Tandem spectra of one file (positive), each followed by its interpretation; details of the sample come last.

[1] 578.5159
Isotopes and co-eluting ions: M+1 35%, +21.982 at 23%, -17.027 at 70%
vs (50-100%): m/z 67.0545 [C5H7+], 69.0702 [C5H9+], 81.0702 [C6H9+], 95.0858 [C7H11+], 109.1016 [C8H13+], 578.5157 [C36H68NO4+ (precursor)]
s (20-50%): m/z 55.0545 [C4H7+], 79.0543 [C6H7+], 83.0857 [C6H11+], 91.0544 [C7H7+], 93.0701 [C7H9+], 97.1018 [C7H13+], 105.0697 [C8H9+], 107.0854 [C8H11+], 121.1015 [C9H13+], 147.1172 [C11H15+], 159.0768, 525.4692 [C36H61O2+ loss of 2 H2O + NH3], 560.4777, 561.4881 [C36H65O4+ loss of NH3]
m (5-20%): m/z 104.0710 [C4H10NO2+], 543.4741
Interpretation: Composition C36H68NO4+; not identified further. This ion alone may not settle the call. Confidence 0.93. Eluted at 1.2 min. Energy setting: 40.

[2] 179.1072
vs (50-100%): m/z 119.0859 [C9H11+ loss of C2H4O2]
s (20-50%): m/z 91.0545 [C7H7+ loss of C4H8O2], 105.0702 [C8H9+ loss of C3H6O2], 133.1015 [C10H13+ loss of CH2O2], 161.0965 [C11H13O+ loss of H2O], 179.1065 [C11H15O2+ (precursor)]
m (5-20%): m/z 67.0545 [C5H7+], 79.0544 [C6H7+], 81.0702 [C6H9+ loss of C5H6O2], 93.0703 [C7H9+ loss of C4H6O2], 95.0857 [C7H11+ loss of C4H4O2], 109.0651 [C7H9O+ loss of C4H6O], 109.1014 [C8H13+ loss of C3H2O2], 117.0704 [C9H9+ loss of C2H6O2], 121.1014 [C9H13+ loss of C2H2O2], 123.0809 [C8H11O+ loss of C3H4O], 137.0960 [C9H13O+ loss of C2H2O], 143.0857 [C11H11+ loss of 2 H2O], 161.1325
w (0-5%): m/z 107.0859, 135.1169 [C10H15+ loss of CO2], 151.1119
Interpretation: Composition C11H15O2+; not identified further. Confidence 1.00. Eluted at 1.3 min. Energy setting: 40.

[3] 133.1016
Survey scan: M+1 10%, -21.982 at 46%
vs (50-100%): m/z 105.0702 [C8H9+ loss of C2H4], 133.1013 [C10H13+ (precursor)]
s (20-50%): m/z 91.0545 [C7H7+ loss of C3H6]
m (5-20%): m/z 59.0019, 131.0867
Interpretation: Composition C10H13+; not identified further. Confidence 1.00. Eluted at 1.3 min. Energy setting: 40.

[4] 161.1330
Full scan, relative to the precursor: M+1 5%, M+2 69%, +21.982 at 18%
vs (50-100%): m/z 91.0545 [C7H7+ loss of C5H10], 105.0702 [C8H9+ loss of C4H8], 119.0859 [C9H11+ loss of C3H6], 161.1329 [C12H17+ (precursor)]
s (20-50%): m/z 117.0702 [C9H9+ loss of C3H8], 133.1017 [C10H13+ loss of C2H4]
m (5-20%): m/z 67.0545 [C5H7+ loss of C7H10], 79.0544 [C6H7+ loss of C6H10], 81.0701 [C6H9+ loss of C6H8], 93.0701 [C7H9+ loss of C5H8], 128.0623, 133.0652, 143.0861
w (0-5%): m/z 55.0547, 69.0701, 95.0858 [C7H11+ loss of C5H6], 103.0544, 107.0859, 115.0543, 131.0861 [C10H11+ loss of C2H6], 146.0727
Interpretation: Composition C12H17+; not identified further. Confidence 0.99. Eluted at 1.3 min. Energy setting: 40.

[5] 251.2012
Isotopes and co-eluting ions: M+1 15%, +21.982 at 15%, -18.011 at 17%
vs (50-100%): m/z 67.0545 [C5H7+], 81.0702 [C6H9+], 95.0857 [C7H11+], 98.9845, 251.2018 [C16H27O2+ (precursor)]
s (20-50%): m/z 79.0546 [C6H7+], 93.0701 [C7H9+], 95.0494 [C6H7O+], 107.0860 [C8H11+], 109.1015 [C8H13+], 121.1016 [C9H13+], 123.1172 [C9H15+], 149.0237, 152.0620, 153.0701, 233.0367
m (5-20%): m/z 59.0495 [C3H7O+], 77.0388 [C6H5+], 105.0448, 135.1176 [C10H15+], 175.0159, 177.0550
Interpretation: Composition C16H27O2+; not identified further. Confidence 1.00. Eluted at 1.2 min. Energy setting: 40.

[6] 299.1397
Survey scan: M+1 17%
vs (50-100%): m/z 299.1396 [C17H19N2O3+ (precursor)]
m (5-20%): m/z 197.1072 [C13H13N2+], 211.1234 [C14H15N2+ loss of C3H4O3], 212.1306 [C14H16N2+•], 225.1027 [C14H13N2O+ loss of C3H6O2], 239.1184 [C15H15N2O+ loss of C2H4O2], 240.1263 [C15H16N2O+•], 271.1447 [C16H19N2O2+ loss of CO]
w (0-5%): m/z 57.0702 [C4H9+], 120.0811 [C8H10N+], 183.0921 [C12H11N2+], 194.0971 [C14H12N+], 195.1050 [C14H13N+•], 198.1144, 211.0877 [C13H11N2O+ loss of C4H8O2], 224.0944 [C14H12N2O+•], 226.1099 [C14H14N2O+•], 254.1172, 255.1134 [C15H15N2O2+ loss of C2H4O], 256.1215, 257.1290 [C15H17N2O2+ loss of C2H2O], 284.1165 [C16H16N2O3+•]
Interpretation: Composition C17H19N2O3+; not identified further. Confidence 0.99. Eluted at 1.2 min. Energy setting: 40.

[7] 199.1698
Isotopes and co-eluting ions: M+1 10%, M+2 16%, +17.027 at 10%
vs (50-100%): m/z 69.0701 [C5H9+], 111.1172 [C8H15+ loss of C4H8O2]
s (20-50%): m/z 116.9625
m (5-20%): m/z 55.0547 [C4H7+], 57.0702 [C4H9+], 74.0968, 75.9358, 83.0859 [C6H11+], 111.0443, 134.9730, 157.1016, 158.1544
w (0-5%): m/z 100.0762
Interpretation: Composition C12H23O2+; not identified further. Confidence 1.00. Eluted at 1.1 min. Energy setting: 40.

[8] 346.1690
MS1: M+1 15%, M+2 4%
vs (50-100%): m/z 179.1434 [C12H19O+]
s (20-50%): m/z 346.1691 [C16H28NO5S+ (precursor)]
m (5-20%): m/z 123.0807 [C8H11O+]
w (0-5%): m/z 109.0652 [C7H9O+], 119.0861, 126.0220, 193.1589
Interpretation: Composition C16H28NO5S+; not identified further. Confidence 0.92. Eluted at 1.3 min. Energy setting: 40.

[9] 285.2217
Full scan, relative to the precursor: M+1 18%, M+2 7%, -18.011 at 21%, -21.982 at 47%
vs (50-100%): m/z 285.2215 [C20H29O+ (precursor)]
s (20-50%): m/z 129.0702 [C10H9+], 131.0858 [C10H11+]
m (5-20%): m/z 117.0704 [C9H9+], 141.0702 [C11H9+], 145.1017 [C11H13+], 155.0860 [C12H11+], 157.1015 [C12H13+], 159.0809 [C11H11O+], 169.1013 [C13H13+], 171.1175 [C13H15+], 183.1176 [C14H15+], 197.1335 [C15H17+ loss of C5H12O], 201.1278 [C14H17O+ loss of C6H12], 241.1958 [C18H25+ loss of C2H4O], 243.1132, 267.2113 [C20H27+ loss of H2O]
w (0-5%): m/z 91.0545 [C7H7+], 143.0854 [C11H11+], 159.1178 [C12H15+], 173.0966 [C12H13O+], 201.1637 [C15H21+ loss of C5H8O]
Interpretation: Composition C20H29O+; not identified further. Confidence 1.00. Eluted at 1.3 min. Energy setting: 40.

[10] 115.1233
vs (50-100%): m/z 72.0810 [C4H10N+ loss of C2H5N], 98.0603
s (20-50%): m/z 55.0545 [C4H7+ loss of C2H8N2], 80.0578, 98.0969 [C6H12N+ loss of NH3]
m (5-20%): m/z 69.0701 [C5H9+ loss of CH6N2], 70.0732, 73.0844, 74.9277, 75.0315, 81.0704, 97.0843, 115.1223 [C6H15N2+ (precursor)]
Interpretation: Composition C6H15N2+; not identified further. Confidence 1.00. Eluted at 1.2 min. Energy setting: 40.

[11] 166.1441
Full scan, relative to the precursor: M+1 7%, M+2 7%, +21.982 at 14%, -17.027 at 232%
vs (50-100%): m/z 73.0650 [C4H9O+ loss of C3H11NO2]
s (20-50%): m/z 59.0494 [C3H7O+]
m (5-20%): m/z 95.0603, 107.0491, 107.0859, 120.0809, 124.0870, 124.1120, 125.1077
w (0-5%): m/z 59.0465, 123.0912, 149.0242
Interpretation: C7H20NO3+; most likely C7H16O3 as [M+NH4]+. No structure assigned. Likely class: Organooxygen compounds. Confidence 0.90. Eluted at 1.0 min. Energy setting: 40.
Structure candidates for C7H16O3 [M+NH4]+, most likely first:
- 0.09 1-(1-methoxypropan-2-yloxy)propan-2-ol, COCC(C)OCC(C)O
- 0.04 1-(2-methoxypropoxy)propan-2-ol, COC(C)COCC(C)O
- 0.04 2-(1-methoxypropan-2-yloxy)propan-1-ol, COCC(C)OC(C)CO
- 0.03 1-ethoxy-2-(2-methoxyethoxy)ethane, CCOCCOCCOC
- 0.80 not listed

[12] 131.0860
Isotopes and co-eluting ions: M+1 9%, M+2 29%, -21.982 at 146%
vs (50-100%): m/z 131.0860 [C10H11+ (precursor)]
s (20-50%): m/z 91.0546 [C7H7+ loss of C3H4]
m (5-20%): m/z 116.0623 [C9H8+•], 129.0702
w (0-5%): m/z 58.9720, 73.0651, 103.9393, 104.0006, 115.0541 [C9H7+ loss of CH4]
Interpretation: Composition C10H11+; not identified further. Likely class: Benzene and substituted derivatives. Confidence 1.00. Eluted at 1.3 min. Energy setting: 40.

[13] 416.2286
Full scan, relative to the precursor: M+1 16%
vs (50-100%): m/z 202.1079 [C9H16NO4+], 416.2286 [C20H34NO8+ (precursor)]
s (20-50%): m/z 81.0702 [C6H9+], 84.0810 [C5H10N+], 99.0444 [C5H7O2+], 123.1171 [C9H15+], 145.0501 [C6H9O4+], 159.0656 [C7H11O4+], 216.1236 [C10H18NO4+]
m (5-20%): m/z 95.0856 [C7H11+], 102.0917 [C5H12NO+], 115.0394 [C5H7O3+], 319.2843
w (0-5%): m/z 57.0703 [C4H9+], 67.0545 [C5H7+], 79.0544 [C6H7+], 93.0700 [C7H9+], 101.0234 [C4H5O3+], 151.0962 [C6H15O4+], 166.0633, 216.0995, 242.1391 [C12H20NO4+]
Interpretation: C20H34NO8+; most likely C20H33NO8 as [M+H]+. No structure assigned. Confidence 0.93. Eluted at 1.3 min. Energy setting: 40.

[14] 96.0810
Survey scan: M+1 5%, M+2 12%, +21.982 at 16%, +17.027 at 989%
vs (50-100%): m/z 96.0810 [C6H10N+ (precursor)]
m (5-20%): m/z 79.0545 [C6H7+ loss of NH3], 81.0576
w (0-5%): m/z 68.0499 [C4H6N+ loss of C2H4], 80.0495 [C5H6N+ loss of CH4], 94.0655
Interpretation: Composition C6H10N+; not identified further. Confidence 1.00. Eluted at 1.2 min. Energy setting: 40.

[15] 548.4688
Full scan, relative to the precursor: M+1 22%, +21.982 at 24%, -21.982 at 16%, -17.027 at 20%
vs (50-100%): m/z 67.0546 [C5H7+], 74.0967 [C4H12N+], 81.0702 [C6H9+], 95.0858 [C7H11+], 279.2319 [C18H31O2+]
s (20-50%): m/z 55.0546 [C4H7+], 69.0699 [C5H9+], 79.0541 [C6H7+], 83.0860 [C6H11+], 93.0705 [C7H9+], 107.0856 [C8H11+], 109.1010 [C8H13+], 121.1017 [C9H13+], 123.1173 [C9H15+], 135.1169 [C10H15+], 251.2016 [C16H27O2+], 437.4031 [C31H51N+•]
Interpretation: Composition C34H62NO4+; not identified further. Likely class: Fatty Acyls. Confidence 0.95. Eluted at 1.2 min. Energy setting: 40.

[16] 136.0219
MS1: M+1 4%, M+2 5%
vs (50-100%): m/z 136.0219 [C7H6NS+ (precursor)]
m (5-20%): m/z 109.0109 [C6H5S+ loss of HCN]
w (0-5%): m/z 95.0496
Interpretation: Composition C7H6NS+; not identified further. Confidence 1.00. Eluted at 1.2 min. Energy setting: 40.

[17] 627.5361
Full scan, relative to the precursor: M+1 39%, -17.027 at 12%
vs (50-100%): m/z 341.3056 [C21H41O3+], 627.5358 [C41H71O4+ (precursor)]
s (20-50%): m/z 57.0702 [C4H9+], 67.0545 [C5H7+], 71.0857 [C5H11+], 81.0701 [C6H9+], 91.0545 [C7H7+], 95.0858 [C7H11+], 105.0702 [C8H9+]
m (5-20%): m/z 55.0546 [C4H7+], 69.0701 [C5H9+], 79.0544 [C6H7+], 83.0857 [C6H11+], 85.1014 [C6H13+], 93.0701 [C7H9+], 97.1015 [C7H13+], 109.1014 [C8H13+], 117.0702 [C9H9+], 119.0858 [C9H11+], 131.0859 [C10H11+], 133.1016 [C10H13+], 203.1801 [C15H23+]
Interpretation: Composition C41H71O4+; not identified further. Likely class: Glycerolipids. Confidence 0.96. Eluted at 1.2 min. Energy setting: 40.

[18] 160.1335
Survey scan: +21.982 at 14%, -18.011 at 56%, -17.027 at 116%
vs (50-100%): m/z 72.0810 [C4H10N+ loss of C4H8O2], 87.0681, 116.1071 [C6H14NO+ loss of C2H4O], 160.1349 [C8H18NO2+ (precursor)]
s (20-50%): m/z 100.1122 [C6H14N+ loss of C2H4O2], 133.0649, 142.1235 [C8H16NO+ loss of H2O], 143.0830, 145.1012
m (5-20%): m/z 70.0650 [C4H8N+ loss of C4H10O2], 73.0843, 85.9882, 86.0601 [C4H8NO+ loss of C4H10O], 88.0758 [C4H10NO+ loss of C4H8O], 91.0543, 96.0807 [C6H10N+ loss of C2H8O2], 98.0962 [C6H12N+ loss of C2H6O2], 100.0757 [C5H10NO+ loss of C3H8O], 103.0790, 142.0865
Interpretation: Composition C8H18NO2+; not identified further. Confidence 1.00. Eluted at 1.1 min. Energy setting: 40.

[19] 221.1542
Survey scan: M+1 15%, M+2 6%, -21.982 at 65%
vs (50-100%): m/z 105.0702 [C8H9+], 119.0859 [C9H11+], 161.1331 [C12H17+ loss of C2H4O2], 221.1539 [C14H21O2+ (precursor)]
s (20-50%): m/z 91.0544 [C7H7+], 93.0701 [C7H9+], 133.1016 [C10H13+ loss of C4H8O2], 147.0808 [C10H11O+ loss of C4H10O], 203.1438 [C14H19O+ loss of H2O]
m (5-20%): m/z 67.0544 [C5H7+], 69.0700 [C5H9+], 79.0544 [C6H7+], 81.0702 [C6H9+], 95.0857 [C7H11+], 107.0858 [C8H11+], 109.0651 [C7H9O+], 133.0652 [C9H9O+ loss of C5H12O], 151.0756 [C9H11O2+ loss of C5H10], 161.0964 [C11H13O+ loss of C3H8O], 165.0913 [C10H13O2+ loss of C4H8], 175.1482 [C13H19+ loss of CH2O2], 179.0342
Interpretation: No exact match. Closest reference: Dihydrojasmonic Acid, CCCCCC1C(=O)CCC1CC(=O)O ([M+H-H2O]+ 195.1380), shifted by +26.0157 (+C2H2). That gives C14H21O2+. Likely change: C2H2 more (two carbons and a double bond). The scaffold is a hypothesis. Eluted at 1.2 min. Energy setting: 40.

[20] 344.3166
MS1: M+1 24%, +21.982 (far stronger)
vs (50-100%): m/z 67.0547 [C5H7+], 81.0702 [C6H9+], 89.0599, 91.0545 [C7H7+], 327.2000
s (20-50%): m/z 69.0702 [C5H9+], 79.0545 [C6H7+], 93.0702 [C7H9+], 95.0857 [C7H11+], 102.0914, 105.0703 [C8H9+], 107.0858 [C8H11+], 117.0702 [C9H9+], 119.0862 [C9H11+], 123.1173 [C9H15+], 131.0863 [C10H11+], 133.0867, 135.0810 [C9H11O+], 145.1016 [C11H13+], 177.1287 [C12H17O+], 202.1078, 326.2193
Interpretation: Composition C20H42NO3+; not identified further. Confidence 0.92. Eluted at 1.3 min. Energy setting: 40.

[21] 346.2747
vs (50-100%): m/z 179.1435 [C12H19O+]
m (5-20%): m/z 109.0652 [C7H9O+], 123.0808 [C8H11O+]
w (0-5%): m/z 81.0700, 119.0859, 126.0222, 180.1468, 193.1591
Interpretation: Composition C22H36NO2+; not identified further. This ion alone may not settle the call. Confidence 0.98. Eluted at 1.3 min. Energy setting: 40.

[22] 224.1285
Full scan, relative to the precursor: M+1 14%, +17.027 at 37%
vs (50-100%): m/z 224.1284 [C12H18NO3+ (precursor)]
s (20-50%): m/z 93.0700 [C7H9+], 165.0549 [C9H9O3+ loss of C3H9N]
m (5-20%): m/z 58.0655 [C3H8N+], 60.0812 [C3H10N+], 79.0544 [C6H7+], 91.0544 [C7H7+], 121.0649 [C8H9O+], 150.0268
w (0-5%): m/z 56.0298, 56.0328, 77.0385 [C6H5+], 95.0491 [C6H7O+], 103.0540, 105.0450, 119.0494 [C8H7O+], 137.0578, 137.0720, 149.0235, 167.0870, 178.0582, 183.7917
Interpretation: Composition C12H18NO3+; not identified further. Confidence 1.00. Eluted at 1.0 min. Energy setting: 40.
Structure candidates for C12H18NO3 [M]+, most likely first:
- 0.10 tyrosine betaine, C[N+](C)(C)C(Cc1ccc(O)cc1)C(=O)O
- 0.05 C[N+](C)(C)CC(OC(=O)O)c1ccccc1 (in silico)
- 0.85 not listed

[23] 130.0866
vs (50-100%): m/z 57.0702 [C4H9+ loss of C2H3NO2], 74.0965 [C4H12N+ loss of C2O2]
s (20-50%): m/z 50.9458, 93.9606, 130.0859 [C6H12NO2+ (precursor)]
Interpretation: Composition C6H12NO2+; not identified further. Confidence 0.97. Eluted at 1.0 min. Energy setting: 40.

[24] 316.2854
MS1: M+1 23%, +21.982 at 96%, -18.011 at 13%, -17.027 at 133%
vs (50-100%): m/z 67.0545 [C5H7+], 69.0702 [C5H9+], 81.0699 [C6H9+], 95.0854 [C7H11+], 123.1171 [C9H15+], 299.2582 [C18H35O3+ loss of NH3]
s (20-50%): m/z 57.0702 [C4H9+], 79.0545 [C6H7+], 83.0858 [C6H11+], 91.0547 [C7H7+], 105.0704 [C8H9+], 107.0859 [C8H11+], 109.1017 [C8H13+], 119.0855 [C9H11+], 133.1015 [C10H13+], 145.1013 [C11H13+], 160.1202, 188.1154, 202.1088, 228.2450, 263.2371 [C18H31O+ loss of 2 H2O + NH3], 304.2137
Interpretation: Composition C18H38NO3+; not identified further. Confidence 0.97. Eluted at 1.3 min. Energy setting: 40.

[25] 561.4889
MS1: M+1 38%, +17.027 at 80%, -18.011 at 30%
vs (50-100%): m/z 561.4884 [C36H65O4+ (precursor)]
s (20-50%): m/z 67.0545 [C5H7+], 81.0701 [C6H9+], 95.0858 [C7H11+]
m (5-20%): m/z 55.0546 [C4H7+], 57.0703 [C4H9+], 69.0701 [C5H9+], 79.0542 [C6H7+], 83.0858 [C6H11+], 93.0700 [C7H9+], 97.1016 [C7H13+], 105.0700 [C8H9+], 107.0858 [C8H11+], 109.1016 [C8H13+], 121.1014 [C9H13+], 123.1173 [C9H15+], 135.1171 [C10H15+], 199.0366, 263.0089, 543.4788 [C36H63O3+ loss of H2O]
w (0-5%): m/z 119.0854 [C9H11+], 516.2946
Interpretation: Composition C36H65O4+; not identified further. Confidence 1.00. Eluted at 1.2 min. Energy setting: 40.

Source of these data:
Acquired on: Thermo Q Exactive HF-X Orbitrap
Sample metadata: method: positive ion data-dependent MS/MS; run type: pooled QC; material: Blood (serum); chromatography: HILIC; SeQuant ZIC- pHILIC (150 x 2.1mm,5um)
Study: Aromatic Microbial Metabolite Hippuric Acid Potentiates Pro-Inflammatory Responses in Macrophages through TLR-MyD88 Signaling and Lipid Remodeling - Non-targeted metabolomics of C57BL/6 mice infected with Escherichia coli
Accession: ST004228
